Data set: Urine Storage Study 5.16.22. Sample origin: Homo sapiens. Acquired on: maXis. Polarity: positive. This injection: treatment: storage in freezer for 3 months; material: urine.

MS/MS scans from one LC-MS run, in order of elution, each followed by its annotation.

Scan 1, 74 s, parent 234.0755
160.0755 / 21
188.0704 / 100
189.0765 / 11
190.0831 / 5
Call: Main product ions: 188.0704 C11H10NO2+, 160.0755 C10H10NO+. Likely formula C12H11NO4 ([M+H]+, ion C12H12NO4+). (p = 0.94)

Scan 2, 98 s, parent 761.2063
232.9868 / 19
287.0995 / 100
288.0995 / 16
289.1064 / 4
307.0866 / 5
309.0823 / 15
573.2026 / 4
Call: Unknown.

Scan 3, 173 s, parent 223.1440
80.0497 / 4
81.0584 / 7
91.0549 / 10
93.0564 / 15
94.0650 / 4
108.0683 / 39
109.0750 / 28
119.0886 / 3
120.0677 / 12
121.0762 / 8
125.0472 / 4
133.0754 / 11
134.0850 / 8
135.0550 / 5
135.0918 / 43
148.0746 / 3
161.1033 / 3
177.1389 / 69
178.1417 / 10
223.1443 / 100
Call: Fragments: 177.1389 C11H17N2+, 135.0918 C8H11N2+. The ion is C12H19N2O2+. Class: Carboxylic acids and derivatives. (p = 1.00)

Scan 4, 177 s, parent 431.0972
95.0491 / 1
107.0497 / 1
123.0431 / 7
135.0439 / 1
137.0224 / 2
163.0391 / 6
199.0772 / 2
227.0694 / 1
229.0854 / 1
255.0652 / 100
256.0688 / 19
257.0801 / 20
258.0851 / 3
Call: Fragment formulas: 257.0801 C15H13O4+, 255.0652 C15H11O4+. Likely formula C21H18O10 ([M+H]+, ion C21H19O10+). (p = 0.91).
Ranked candidates for C21H18O10 [M+H]+: daidzein-7-o-glucuronide, O=C(O)C1OC(Oc2ccc3c(=O)c(-c4ccc(O)cc4)coc3c2)C(O)C(O)C1O 0.45 | Daidzein 4'-O-glucuronide, O=C(O)C1OC(Oc2ccc(-c3coc4cc(O)ccc4c3=O)cc2)C(O)C(O)C1O 0.05 | not listed 0.50

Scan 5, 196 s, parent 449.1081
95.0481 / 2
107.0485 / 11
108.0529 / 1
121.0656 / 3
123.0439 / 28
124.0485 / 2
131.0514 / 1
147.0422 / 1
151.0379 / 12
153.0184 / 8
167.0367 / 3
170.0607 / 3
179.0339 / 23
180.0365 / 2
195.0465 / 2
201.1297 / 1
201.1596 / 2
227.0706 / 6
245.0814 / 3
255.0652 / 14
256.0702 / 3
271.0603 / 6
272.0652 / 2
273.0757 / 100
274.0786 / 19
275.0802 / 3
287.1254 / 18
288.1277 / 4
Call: The ion is C21H21O11+. (p = 0.99)

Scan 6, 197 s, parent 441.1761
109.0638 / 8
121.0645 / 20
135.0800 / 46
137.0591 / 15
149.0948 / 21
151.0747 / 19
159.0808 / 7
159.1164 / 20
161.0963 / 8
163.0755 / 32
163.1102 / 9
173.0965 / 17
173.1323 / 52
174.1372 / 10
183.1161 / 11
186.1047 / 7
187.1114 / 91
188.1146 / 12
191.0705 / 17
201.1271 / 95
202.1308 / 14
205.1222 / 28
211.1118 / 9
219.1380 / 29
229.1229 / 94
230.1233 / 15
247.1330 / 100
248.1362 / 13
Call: Likely formula C21H28O10 ([M+H]+, ion C21H29O10+). (p = 0.98)

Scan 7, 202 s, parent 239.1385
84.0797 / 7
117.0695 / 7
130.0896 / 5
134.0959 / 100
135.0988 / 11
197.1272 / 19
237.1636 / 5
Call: Peaks explained: 197.1272 C10H17N2O2+, 134.0959 C9H12N+, 84.0797 C5H10N+. Likely formula C12H18N2O3 ([M+H]+, ion C12H19N2O3+). Class: Carboxylic acids and derivatives. (p = 0.96).
Ranked candidates for C12H18N2O3 [M+H]+: CC(=O)NC(CCCCn1cccc1)C(=O)O (in silico) 0.21 | not listed 0.79

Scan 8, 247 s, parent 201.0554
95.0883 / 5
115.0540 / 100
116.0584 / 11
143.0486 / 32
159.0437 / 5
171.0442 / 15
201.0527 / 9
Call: Main product ions: 143.0486 C10H7O+, 115.0540 C9H7+. The ion is C12H9O3+. (p = 1.00).
Ranked candidates: Piperic Acid, O=C(O)C=CC=Cc1ccc2c(c1)OCO2 as [M+H-H2O]+ 0.30 | 4-(1,3-benzodioxol-5-ylmethylidene)cyclobut-2-en-1-one, O=C1C=CC1=Cc1ccc2c(c1)OCO2 as [M+H]+ 0.03 | not listed 0.67

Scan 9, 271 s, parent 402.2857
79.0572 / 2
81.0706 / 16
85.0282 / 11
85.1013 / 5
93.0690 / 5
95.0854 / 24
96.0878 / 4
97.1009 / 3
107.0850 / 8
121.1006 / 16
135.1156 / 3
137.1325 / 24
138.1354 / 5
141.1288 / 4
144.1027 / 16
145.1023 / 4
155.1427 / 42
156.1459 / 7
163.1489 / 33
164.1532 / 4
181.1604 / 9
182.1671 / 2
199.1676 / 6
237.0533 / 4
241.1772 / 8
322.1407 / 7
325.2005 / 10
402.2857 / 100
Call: Peaks explained: 155.1427 C10H19O+, 137.1325 C10H17+, 95.0854 C7H11+. The ion is C21H40NO6+. (p = 0.96)

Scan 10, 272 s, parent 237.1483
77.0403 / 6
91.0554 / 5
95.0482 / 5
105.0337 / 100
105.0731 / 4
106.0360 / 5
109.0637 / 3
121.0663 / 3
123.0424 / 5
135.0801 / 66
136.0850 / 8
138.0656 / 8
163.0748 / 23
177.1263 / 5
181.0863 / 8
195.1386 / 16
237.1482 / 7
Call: Fragments: 163.0748 C10H11O2+, 135.0801 C9H11O+, 105.0337 C7H5O+. Likely formula C14H20O3 ([M+H]+, ion C14H21O3+). (p = 0.94)

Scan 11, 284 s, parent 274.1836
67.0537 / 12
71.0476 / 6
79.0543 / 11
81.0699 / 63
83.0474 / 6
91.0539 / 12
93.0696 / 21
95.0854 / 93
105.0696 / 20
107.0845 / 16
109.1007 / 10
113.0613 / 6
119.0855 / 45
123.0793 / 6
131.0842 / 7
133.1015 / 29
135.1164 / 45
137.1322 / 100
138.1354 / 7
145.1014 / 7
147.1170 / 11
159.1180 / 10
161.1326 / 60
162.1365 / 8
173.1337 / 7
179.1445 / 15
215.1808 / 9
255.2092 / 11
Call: Fragment formulas: 137.1322 C10H17+, 95.0854 C7H11+, 81.0699 C6H9+. Ion formula probably C14H28NO2S+. (p = 0.71)

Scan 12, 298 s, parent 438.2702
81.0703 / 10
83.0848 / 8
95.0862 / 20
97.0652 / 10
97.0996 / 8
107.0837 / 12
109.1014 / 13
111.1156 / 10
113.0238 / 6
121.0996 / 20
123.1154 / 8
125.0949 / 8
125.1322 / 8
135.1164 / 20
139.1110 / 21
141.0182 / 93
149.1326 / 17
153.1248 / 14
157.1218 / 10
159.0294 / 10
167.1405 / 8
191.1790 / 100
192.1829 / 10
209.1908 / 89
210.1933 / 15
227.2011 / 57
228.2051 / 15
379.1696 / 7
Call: Peaks explained: 191.1790 C14H23+, 141.0182 C6H5O4+, 139.1110 C9H15O+. Likely formula C20H36O9 ([M+NH4]+, ion C20H40NO9+). (p = 0.97)

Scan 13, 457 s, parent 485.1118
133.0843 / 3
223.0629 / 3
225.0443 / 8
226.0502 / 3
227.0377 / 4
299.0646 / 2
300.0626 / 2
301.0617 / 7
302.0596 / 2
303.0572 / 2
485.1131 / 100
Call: The ion is C23H21F3N2NaO3S+. This ion alone may not settle the call. (p = 0.90)
